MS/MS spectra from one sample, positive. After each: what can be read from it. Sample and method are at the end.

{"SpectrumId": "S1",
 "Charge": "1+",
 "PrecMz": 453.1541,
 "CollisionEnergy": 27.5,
 "msms": {"59.0500": [3, "C3H7O+"], "67.0551": [4, "C5H7+"], "79.0548": [4, "C6H7+"], "81.0705": [8, "C6H9+"], "91.0547": [4, "C7H7+"], "93.0704": [5, "C7H9+"], "95.0497": [3, "C6H7O+"], "95.0860": [7, "C7H11+"], "105.0701": [5, "C8H9+"], "107.0859": [7, "C8H11+"], "109.1015": [5, "C8H13+"], "119.0858": [5, "C9H11+"], "121.1013": [4, "C9H13+"], "133.1012": [4, "C10H13+"], "145.1011": [4, "C11H13+"], "211.0238": [3, "C9H7O6+"], "231.1504": 4, "243.0653": [3, "C14H11O4+"], "247.0601": [4, "C13H11O5+"], "307.0601": [3, "C18H11O5+ (C7H14O3 lost)"], "319.0611": [3, "C19H11O5+ (C6H14O3 lost)"], "327.0493": [4, "C17H11O7+ (C8H14O lost)"], "337.0704": [3, "C19H13O6+ (C6H12O2 lost)"], "347.0917": [3, "C21H15O5+ (C4H10O3 lost)"], "359.0915": [4, "C22H15O5+ (C3H10O3 lost)"], "363.0856": [17, "C21H15O6+ (C4H10O2 lost)"], "365.1020": [6, "C21H17O6+ (C4H8O2 lost)"], "377.1018": [15, "C22H17O6+ (C3H8O2 lost)"], "379.0785": 4, "381.0966": [17, "C21H17O7+ (C4H8O lost)"], "389.1382": [7, "C24H21O5+ (CH2O2 + H2O lost)"], "393.1364": 9, "407.1486": [10, "C24H23O6+ (CH2O2 lost)"], "417.1330": [5, "C25H21O6+ (2 H2O lost)"], "435.1445": [12, "C25H23O7+ (H2O lost)"], "453.1539": [100, "precursor"]}}
Call: The ion is C25H25O8+. Estimated probability 0.99.

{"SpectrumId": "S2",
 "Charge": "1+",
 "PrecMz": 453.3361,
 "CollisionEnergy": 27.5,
 "msms": {"67.0549": [4, "C5H7+"], "69.0706": [4, "C5H9+"], "69.8962": 7, "79.0548": [4, "C6H7+"], "81.0706": [9, "C6H9+"], "91.0545": [3, "C7H7+"], "93.0706": [8, "C7H9+"], "95.0860": [10, "C7H11+"], "105.0701": [6, "C8H9+"], "107.0860": [9, "C8H11+"], "109.1015": [8, "C8H13+"], "119.0858": [11, "C9H11+"], "121.1018": [6, "C9H13+"], "123.1171": [3, "C9H15+"], "125.0600": [6, "C7H9O2+"], "133.1012": [7, "C10H13+"], "139.0755": [5, "C8H11O2+"], "145.1014": [8, "C11H13+"], "147.1173": [4, "C11H15+"], "157.1016": [4, "C12H13+"], "159.1170": [4, "C12H15+"], "161.1322": [3, "C12H17+"], "163.1116": [15, "C11H15O+"], "173.0963": [4, "C12H13O+"], "175.1119": [6, "C12H15O+"], "187.1120": [4, "C13H15O+"], "187.1477": [7, "C14H19+"], "189.1639": [4, "C14H21+"], "197.1329": [4, "C15H17+"], "205.1587": [32, "C14H21O+"], "215.1430": [12, "C15H19O+"], "229.1586": [28, "C16H21O+"], "233.1535": [24, "C15H21O2+"], "247.1693": [8, "C16H23O2+"], "435.3261": [17, "C30H43O2+ (H2O lost)"], "453.3363": [100, "precursor"]}}
Call: The ion is C30H45O3+. Estimated probability 0.92.

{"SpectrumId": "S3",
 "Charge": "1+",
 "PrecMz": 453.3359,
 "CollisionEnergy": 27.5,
 "msms": {"55.0551": [14, "C4H7+"], "67.0550": [26, "C5H7+"], "69.0706": [24, "C5H9+"], "79.0549": [20, "C6H7+"], "81.0705": [51, "C6H9+"], "91.0547": [25, "C7H7+"], "93.0704": [46, "C7H9+"], "95.0860": [70, "C7H11+"], "105.0703": [52, "C8H9+"], "107.0859": [44, "C8H11+"], "109.1015": [36, "C8H13+"], "119.0857": [42, "C9H11+"], "121.1014": [36, "C9H13+"], "123.1171": [18, "C9H15+"], "131.0856": [28, "C10H11+"], "133.1012": [33, "C10H13+"], "135.1168": [24, "C10H15+"], "137.1324": [16, "C10H17+"], "143.0856": [24, "C11H11+"], "145.1012": [35, "C11H13+"], "147.1167": [24, "C11H15+"], "157.1012": [26, "C12H13+"], "159.1168": [32, "C12H15+"], "161.1326": [17, "C12H17+"], "171.1167": [18, "C13H15+"], "173.1325": [16, "C13H17+"], "185.1324": [18, "C14H17+"], "189.1637": [21, "C14H21+"], "191.1794": [57, "C14H23+"], "199.1483": [21, "C15H19+"], "201.1636": [18, "C15H21+"], "203.1795": [24, "C15H23+"], "245.1537": [23, "C16H21O2+"], "263.1637": [24, "C16H23O3+ (C14H22 lost)"], "379.1173": 22, "453.3366": [100, "precursor"]}}
Call: The ion is C30H45O3+. Likely class: Prenol lipids. Estimated probability 1.00.

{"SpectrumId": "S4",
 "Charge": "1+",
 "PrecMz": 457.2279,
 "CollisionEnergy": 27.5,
 "msms": {"55.0550": 3, "57.0343": 4, "67.0550": [26, "C5H7+"], "69.0343": [8, "C4H5O+"], "70.0449": 5, "70.0658": 4, "71.0499": [100, "C4H7O+"], "72.0815": 7, "73.0292": [5, "C3H5O2+"], "85.0290": [14, "C4H5O2+"], "85.0653": [4, "C5H9O+"], "97.0289": [8, "C5H5O2+"], "109.0288": 3, "109.1015": [25, "C8H13+"], "110.0717": 3, "127.0392": [5, "C6H7O3+"], "127.1118": [88, "C8H15O+"], "145.1223": [56, "C8H17O2+"], "147.0440": [6, "C9H7O2+"], "163.0390": 3, "163.1328": [85, "C8H19O3+"], "295.0591": 3, "307.0600": 3, "325.0706": 11, "325.1870": [5, "C14H29O8+ (C5H8O4 lost)"], "337.0693": 4, "379.0814": 7, "439.1018": 4}}
Call: Ion C19H37O12+, likely [M+H]+ of C19H36O12; structure open. Likely class: Fatty Acyls. Estimated probability 0.96.

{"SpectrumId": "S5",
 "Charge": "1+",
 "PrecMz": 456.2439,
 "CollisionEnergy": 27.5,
 "msms": {"55.0185": [8, "C3H3O+"], "55.0550": [9, "C4H7+"], "57.0343": [10, "C3H5O+"], "61.0292": [6, "C2H5O2+"], "67.0550": [30, "C5H7+"], "69.0342": [16, "C4H5O+"], "69.0706": [86, "C5H9+"], "70.0659": 8, "71.0135": [5, "C3H3O2+"], "72.0815": 19, "73.0291": [36, "C3H5O2+"], "81.0340": [6, "C5H5O+"], "81.0704": [6, "C6H9+"], "83.0861": [5, "C6H11+"], "85.0290": [28, "C4H5O2+"], "85.0653": [6, "C5H9O+"], "86.0969": 9, "87.0446": [6, "C4H7O2+"], "97.0288": [35, "C5H5O2+"], "109.1014": [60, "C8H13+"], "111.1171": [44, "C8H15+"], "115.0391": [21, "C5H7O3+"], "119.0730": 18, "125.0235": [10, "C6H5O3+"], "127.0392": [10, "C6H7O3+"], "127.1118": [24, "C8H15O+"], "133.0495": [58, "C5H9O4+"], "134.0600": 5, "147.0440": [19, "C9H7O2+"], "179.0549": [100, "C6H11O6+"], "254.1170": 5, "269.1280": 12, "315.1335": 31, "325.0705": 5, "428.2177": 10, "439.1862": 5}}
Call: Ion C19H38NO11+, likely [M+NH4]+ of C19H34O11; structure open. Estimated probability 0.99.

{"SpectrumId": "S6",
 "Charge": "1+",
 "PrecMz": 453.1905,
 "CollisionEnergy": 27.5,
 "msms": {"95.0860": [4, "C7H11+"], "119.0858": 4, "134.0362": 4, "310.0474": 8, "318.0879": 5, "325.0704": [17, "C18H13O6+ (C8H16O lost)"], "333.1115": [8, "C21H17O4+ (C5H12O3 lost)"], "346.0834": 14, "361.1068": 36, "364.0940": [14, "C21H16O6+•"], "379.1175": [100, "C22H19O6+ (C4H10O lost)"], "380.1210": 4, "381.1328": 3, "435.1801": [44, "C26H27O6+ (H2O lost)"], "435.3322": 3}}
Call: Ion C26H29O7+, likely [M+H]+ of C26H28O7; structure open. Likely class: Isoflavonoids. Estimated probability 0.99.
Possible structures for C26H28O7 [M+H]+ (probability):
  C=C(C)C(O)Cc1c(O)c(CC=C(C)C)c(O)c2c(=O)c(-c3ccc(OC)c(O)c3)coc12 (in silico) (0.11)
  C=C(C)C(O)Cc1c(O)c(CC=C(C)C)c2occ(-c3ccc(OC)c(O)c3)c(=O)c2c1O (in silico) (0.09)
  other (0.80)

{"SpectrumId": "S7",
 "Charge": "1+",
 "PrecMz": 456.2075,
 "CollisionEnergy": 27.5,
 "msms": {"57.0343": [8, "C3H5O+"], "57.0707": 4, "59.0612": 10, "61.0292": 3, "67.0550": [7, "C5H7+"], "69.0341": [6, "C4H5O+"], "70.0659": 8, "71.0499": [57, "C4H7O+"], "72.0815": 11, "81.0341": [4, "C5H5O+"], "83.0497": [7, "C5H7O+"], "84.0814": 5, "85.0290": [94, "C4H5O2+"], "95.0496": [12, "C6H7O+"], "97.0290": [9, "C5H5O2+"], "98.0969": 33, "99.0445": 3, "109.0286": [4, "C6H5O2+"], "111.0445": [13, "C6H7O2+"], "113.0600": [33, "C6H9O2+"], "127.0391": [11, "C6H7O3+"], "129.0547": [30, "C6H9O3+"], "131.0703": [100, "C6H11O3+"], "145.0495": [13, "C6H9O4+"], "147.0441": [11, "C9H7O2+"], "147.0649": [15, "C6H11O4+"], "163.0392": [4, "C9H7O3+"], "163.0603": [6, "C6H11O5+"], "164.0919": 3, "293.1227": [15, "C12H21O8+ (C6H13NO4 lost)"]}}
Call: The ion is C18H34NO12+. Estimated probability 0.95.

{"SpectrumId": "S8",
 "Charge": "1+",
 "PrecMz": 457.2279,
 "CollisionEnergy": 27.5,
 "msms": {"55.0550": 4, "67.0550": [28, "C5H7+"], "69.0343": [10, "C4H5O+"], "70.0519": 10, "70.0658": 7, "71.0499": [100, "C4H7O+"], "72.0815": 14, "81.0341": [5, "C5H5O+"], "81.0705": [5, "C6H9+"], "84.0813": 4, "85.0290": [15, "C4H5O2+"], "85.0656": 3, "87.0445": [4, "C4H7O2+"], "97.0289": [10, "C5H5O2+"], "98.0968": 4, "109.0285": [5, "C6H5O2+"], "109.1015": [21, "C8H13+"], "119.0493": [7, "C8H7O+"], "127.0390": [7, "C6H7O3+"], "127.1118": [75, "C8H15O+"], "133.0497": [5, "C5H9O4+"], "145.1222": [51, "C8H17O2+"], "147.0440": [17, "C9H7O2+"], "163.0387": 4, "163.1329": [82, "C8H19O3+"], "175.0393": 4, "207.0652": [9, "C11H11O4+"], "235.1442": 4, "325.1857": 3, "371.1796": 4, "372.1848": 23}}
Call: Ion C19H37O12+, likely [M+H]+ of C19H36O12; structure open. Likely class: Fatty Acyls. Estimated probability 0.95.

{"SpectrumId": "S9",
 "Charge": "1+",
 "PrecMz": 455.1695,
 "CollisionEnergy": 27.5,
 "msms": {"67.0551": 3, "213.0549": [6, "C13H9O3+"], "231.0650": [5, "C13H11O4+"], "285.1121": 4, "311.0553": 3, "347.0909": 10, "365.1016": [25, "C21H17O6+ (C4H10O2 lost)"], "401.1385": [7, "C25H21O5+ (3 H2O lost)"], "419.1485": [100, "C25H23O6+ (2 H2O lost)"], "437.1599": [18, "C25H25O7+ (H2O lost)"], "455.1714": [14, "precursor"]}}
Call: The ion is C25H27O8+. Likely class: Isoflavonoids. Estimated probability 0.99.

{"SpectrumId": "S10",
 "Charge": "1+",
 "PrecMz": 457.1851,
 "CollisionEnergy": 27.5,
 "msms": {"69.0705": [4, "C5H9+"], "81.0706": [7, "C6H9+"], "93.0705": [5, "C7H9+"], "95.0861": [7, "C7H11+"], "105.0700": [6, "C8H9+"], "107.0858": [7, "C8H11+"], "109.1016": [7, "C8H13+"], "119.0858": [11, "C9H11+"], "121.1012": [5, "C9H13+"], "123.1167": 3, "133.1006": [5, "C10H13+"], "135.1166": [5, "C10H15+"], "145.1011": 3, "147.1164": [4, "C11H15+"], "189.1636": 4, "310.0472": [29, "C17H10O6+•"], "324.0633": 7, "325.0704": [100, "C18H13O6+ (C7H16O2 lost)"], "339.0867": [12, "C19H15O6+ (C6H14O2 lost)"], "350.0797": 6, "365.1024": 16, "381.1329": [12, "C22H21O6+ (C3H8O2 lost)"], "383.1124": [40, "C21H19O7+ (C4H10O lost)"], "401.1239": [15, "C21H21O8+ (C4H8 lost)"], "421.1639": [6, "C25H25O6+ (2 H2O lost)"], "439.1761": [12, "C25H27O7+ (H2O lost)"], "457.1871": [15, "precursor"]}}
Call: The ion is C25H29O8+. Estimated probability 0.98.

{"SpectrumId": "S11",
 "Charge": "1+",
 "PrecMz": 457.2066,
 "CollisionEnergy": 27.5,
 "msms": {"55.0551": [5, "C4H7+"], "67.0549": [6, "C5H7+"], "69.0342": [8, "C4H5O+"], "79.0549": [8, "C6H7+"], "81.0341": 4, "81.0705": [9, "C6H9+"], "83.0497": 4, "85.0290": [8, "C4H5O2+"], "91.0546": [8, "C7H7+"], "93.0705": [7, "C7H9+"], "95.0859": [7, "C7H11+"], "97.0291": [5, "C5H5O2+"], "105.0703": [10, "C8H9+"], "107.0494": [4, "C7H7O+"], "107.0859": [19, "C8H11+"], "109.0649": [5, "C7H9O+"], "109.1015": [7, "C8H13+"], "119.0857": [7, "C9H11+"], "121.1014": [12, "C9H13+"], "122.0728": 5, "127.0391": [7, "C6H7O3+"], "131.0859": [4, "C10H11+"], "133.1012": [100, "C10H13+"], "135.0804": [8, "C9H11O+"], "135.1166": 3, "137.0961": [54, "C9H13O+"], "147.1174": [4, "C11H15+"], "149.1325": [10, "C11H17+"], "151.0754": [6, "C9H11O2+"], "165.0912": 4, "167.0702": [4, "C9H11O3+"], "173.1324": [7, "C13H17+"], "191.1429": [60, "C13H19O+"], "209.1526": 6, "295.0613": 5}}
Call: Ion C22H33O10+, likely [M+H]+ of C22H32O10; structure open. Likely class: Fatty Acyls. Estimated probability 0.97.
Possible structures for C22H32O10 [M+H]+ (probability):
  CC1=CC(=O)CC(C)(C)C1C=CC(C)OC1OC(COC(=O)CC(=O)O)C(O)C(O)C1O (in silico) (0.21)
  other (0.79)

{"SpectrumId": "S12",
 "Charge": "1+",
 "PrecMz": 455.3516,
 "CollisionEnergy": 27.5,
 "msms": {"79.0549": [5, "C6H7+"], "81.0706": [9, "C6H9+"], "93.0704": [9, "C7H9+"], "95.0860": [11, "C7H11+"], "105.0703": [9, "C8H9+"], "107.0860": [16, "C8H11+"], "109.1015": [9, "C8H13+"], "119.0857": [19, "C9H11+"], "121.1014": [8, "C9H13+"], "125.0599": [6, "C7H9O2+"], "131.0856": [4, "C10H11+"], "133.1012": [17, "C10H13+"], "135.0808": [4, "C9H11O+"], "135.1169": [22, "C10H15+"], "139.0751": [4, "C8H11O2+"], "145.1010": [10, "C11H13+"], "147.1169": [12, "C11H15+"], "149.1326": [5, "C11H17+"], "163.1481": [5, "C12H19+"], "173.0963": [5, "C12H13O+"], "175.1117": [5, "C12H15O+"], "187.1119": [10, "C13H15O+"], "187.1481": [7, "C14H19+"], "189.1638": [42, "C14H21+"], "191.1061": [4, "C12H15O2+"], "197.1320": [5, "C15H17+"], "205.1582": [4, "C14H21O+"], "207.1744": [78, "C14H23O+"], "215.1429": [16, "C15H19O+"], "229.1587": [72, "C16H21O+"], "231.1740": [9, "C16H23O+"], "233.1534": [29, "C15H21O2+"], "247.1692": [24, "C16H23O2+"], "283.2046": 4, "437.3418": [30, "C30H45O2+ (H2O lost)"], "455.3520": [100, "precursor"]}}
Call: The ion is C30H47O3+. Likely class: Prenol lipids. Estimated probability 1.00.

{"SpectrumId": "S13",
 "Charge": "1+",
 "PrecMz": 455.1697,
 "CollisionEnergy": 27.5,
 "msms": {"81.0705": [4, "C6H9+"], "93.0705": 3, "95.0859": 3, "107.0859": 3, "295.0600": [5, "C17H11O5+ (C8H16O3 lost)"], "307.0604": [5, "C18H11O5+ (C7H16O3 lost)"], "309.0397": [8, "C17H9O6+ (C8H18O2 lost)"], "311.0549": [21, "C17H11O6+ (C8H16O2 lost)"], "321.0759": [4, "C19H13O5+ (C6H14O3 lost)"], "323.0547": 3, "323.0918": [5, "C19H15O5+ (C6H12O3 lost)"], "325.0702": [5, "C18H13O6+ (C7H14O2 lost)"], "337.1071": [5, "C20H17O5+ (C5H10O3 lost)"], "347.0915": 4, "361.1071": [6, "C22H17O5+ (C3H10O3 lost)"], "365.1018": [18, "C21H17O6+ (C4H10O2 lost)"], "377.1388": [8, "C23H21O5+ (C2H6O3 lost)"], "379.1171": [9, "C22H19O6+ (C3H8O2 lost)"], "383.1115": [7, "C21H19O7+ (C4H8O lost)"], "391.1541": [5, "C24H23O5+ (CH2O2 + H2O lost)"], "437.1594": [100, "C25H25O7+ (H2O lost)"], "455.1702": [11, "precursor"]}}
Call: The ion is C25H27O8+. Estimated probability 0.99.

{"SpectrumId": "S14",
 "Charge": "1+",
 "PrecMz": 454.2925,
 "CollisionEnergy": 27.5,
 "msms": {"57.0343": 4, "57.0707": [19, "C4H9+"], "62.0608": [24, "C2H8NO+"], "67.0550": [5, "C5H7+"], "69.0706": 4, "71.0863": [14, "C5H11+"], "81.0705": [6, "C6H9+"], "83.0861": [5, "C6H11+"], "85.1018": [8, "C6H13+"], "95.0860": [11, "C7H11+"], "98.9846": [5, "H4O4P+"], "109.1015": [5, "C8H13+"], "155.0102": [5, "C3H8O5P+"], "282.2790": [20, "C18H36NO+ (C3H9O6P lost)"], "313.2734": [100, "C19H37O3+ (C2H8NO4P lost)"], "393.2402": [6, "C19H38O6P+ (C2H7NO lost)"], "436.2812": 4}}
Call: Fragments are those of a lysophosphatidylethanolamine. Mass fits LPE 16:0, C21H44NO7P, as [M+H]+.

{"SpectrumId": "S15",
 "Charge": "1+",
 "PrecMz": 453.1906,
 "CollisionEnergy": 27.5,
 "msms": {"213.0546": [4, "C13H9O3+"], "310.0470": [31, "C17H10O6+•"], "325.0704": [100, "C18H13O6+ (C8H16O lost)"], "339.0858": [5, "C19H15O6+ (C7H14O lost)"], "364.0928": 3, "379.1177": [9, "C22H19O6+ (C4H10O lost)"], "397.1280": [91, "C22H21O7+ (C4H8 lost)"], "398.1318": 4, "453.1908": [17, "precursor"]}}
Call: The ion is C26H29O7+. Likely class: Isoflavonoids. Estimated probability 1.00.

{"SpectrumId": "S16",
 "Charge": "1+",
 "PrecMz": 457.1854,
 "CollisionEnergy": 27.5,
 "msms": {"296.0677": 3, "324.0625": [41, "C18H12O6+•"], "339.0860": [100, "C19H15O6+ (C6H14O2 lost)"], "340.0889": 4, "357.0965": [58, "C19H17O7+ (C6H12O lost)"], "439.1762": [6, "C25H27O7+ (H2O lost)"], "457.1858": [9, "precursor"]}}
Call: Tentative composition C25H29O8+. Estimated probability 0.86.

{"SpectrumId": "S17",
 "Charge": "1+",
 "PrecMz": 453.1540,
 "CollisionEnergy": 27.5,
 "msms": {"59.0500": [5, "C3H7O+"], "67.0551": 4, "69.0708": 3, "79.0549": 4, "81.0705": [8, "C6H9+"], "91.0547": 3, "93.0704": [5, "C7H9+"], "95.0861": [8, "C7H11+"], "105.0702": [5, "C8H9+"], "107.0858": [6, "C8H11+"], "109.1015": [5, "C8H13+"], "119.0856": [5, "C9H11+"], "121.1014": [4, "C9H13+"], "175.0746": 3, "229.0496": [5, "C13H9O4+"], "247.0602": [5, "C13H11O5+"], "265.0878": 7, "283.0961": [9, "C17H15O4+ (C8H10O4 lost)"], "301.1069": [7, "C17H17O5+ (C8H8O3 lost)"], "310.0471": 8, "325.0705": [17, "C18H13O6+ (C7H12O2 lost)"], "361.1080": 3, "363.0848": 5, "377.1007": 6, "379.1180": [7, "C22H19O6+ (C3H6O2 lost)"], "381.0957": [12, "C21H17O7+ (C4H8O lost)"], "395.1129": [5, "C22H19O7+ (C3H6O lost)"], "399.1223": [7, "C25H19O5+ (3 H2O lost)"], "417.1327": [20, "C25H21O6+ (2 H2O lost)"], "435.1434": [100, "C25H23O7+ (H2O lost)"], "435.3235": 3, "436.1465": 4}}
Call: The ion is C25H25O8+. Estimated probability 0.99.

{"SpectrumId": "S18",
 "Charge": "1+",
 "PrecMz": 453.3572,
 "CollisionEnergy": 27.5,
 "msms": {"55.0551": [20, "C4H7+"], "57.0706": [7, "C4H9+"], "67.0550": [20, "C5H7+"], "69.0342": [9, "C4H5O+"], "69.0706": [20, "C5H9+"], "79.0549": [9, "C6H7+"], "81.0341": [11, "C5H5O+"], "81.0705": [14, "C6H9+"], "83.0863": [13, "C6H11+"], "91.0547": [5, "C7H7+"], "93.0704": [9, "C7H9+"], "95.0496": [9, "C6H7O+"], "95.0860": [16, "C7H11+"], "97.1014": [5, "C7H13+"], "99.0080": [27, "C4H3O3+"], "100.1123": 5, "105.0700": [7, "C8H9+"], "107.0495": [11, "C7H7O+"], "107.0860": [8, "C8H11+"], "109.0287": [13, "C6H5O2+"], "109.1017": [8, "C8H13+"], "117.0185": [24, "C4H5O4+"], "119.0857": [10, "C9H11+"], "123.0440": [5, "C7H7O2+"], "123.1168": [5, "C9H15+"], "127.0390": [60, "C6H7O3+"], "131.0856": [7, "C10H11+"], "133.1012": [5, "C10H13+"], "135.0442": [7, "C8H7O2+"], "141.0545": [60, "C7H9O3+"], "153.0545": [32, "C8H9O3+"], "159.0653": [6, "C7H11O4+"], "171.0650": [37, "C8H11O4+"], "187.0366": 5, "435.3474": [61, "C27H47O4+ (H2O lost)"], "453.3559": [100, "precursor"]}}
Call: The ion is C27H49O5+. Estimated probability 0.91.

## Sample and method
Source given for the study: Ormosia hosiei
Mass spectrometer: Q Exactive
Title: Reference metabolome of Ormosia hosiei, several tissues, redundant spectra removed
